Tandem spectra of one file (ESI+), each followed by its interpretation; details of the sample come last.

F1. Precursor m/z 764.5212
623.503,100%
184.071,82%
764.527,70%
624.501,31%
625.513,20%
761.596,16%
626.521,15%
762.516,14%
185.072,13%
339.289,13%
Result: Ion formula C43H75NO8P+; adduct and structure open. RT 11.6 min.
Fragment ions: m/z 764.527 C43H75NO8P+ precursor; m/z 623.503 C41H67O4+; m/z 339.289 C21H39O3+

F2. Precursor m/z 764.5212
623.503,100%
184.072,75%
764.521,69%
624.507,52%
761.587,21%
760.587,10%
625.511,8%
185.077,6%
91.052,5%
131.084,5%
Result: Ion formula C43H75NO8P+; adduct and structure open. Class: Glycerophospholipids. RT 11.0 min.
Fragment ions: m/z 764.521 C43H75NO8P+ precursor; m/z 624.507 C37H71NO4P+; m/z 623.503 C41H67O4+; m/z 184.072 C5H15NO4P+

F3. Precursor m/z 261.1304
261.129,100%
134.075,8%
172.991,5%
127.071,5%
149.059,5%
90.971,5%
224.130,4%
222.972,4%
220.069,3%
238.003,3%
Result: No confident match or formula. RT 12.6 min.

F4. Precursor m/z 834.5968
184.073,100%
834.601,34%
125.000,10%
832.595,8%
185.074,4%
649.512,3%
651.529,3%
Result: phosphatidylcholine; PC 40:6; C48H84NO8P; [M+H]+. Sum composition; the individual chains are not resolved. RT 11.5 min.
Fragment ions: m/z 184.073 C5H15NO4P+; m/z 125.000 C2H6O4P+

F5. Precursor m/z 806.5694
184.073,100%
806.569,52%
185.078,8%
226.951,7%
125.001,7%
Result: Ion C46H81NO8P+, likely [M+H]+ of C46H80NO8P; structure open. Class: Glycerophospholipids. RT 14.6 min.
Fragment ions: m/z 806.569 C46H81NO8P+ precursor; m/z 184.073 C5H15NO4P+; m/z 125.001 C2H6O4P+

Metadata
Organism or sample type: Mus musculus
Mass spectrometer: Bruker impact HD (Q-TOF)
Preparation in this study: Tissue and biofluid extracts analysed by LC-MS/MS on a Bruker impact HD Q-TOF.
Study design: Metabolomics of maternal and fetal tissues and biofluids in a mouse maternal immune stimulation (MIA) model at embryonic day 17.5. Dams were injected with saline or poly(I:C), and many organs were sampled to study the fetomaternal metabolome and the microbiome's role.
Time: embryonic day 17.5
Title: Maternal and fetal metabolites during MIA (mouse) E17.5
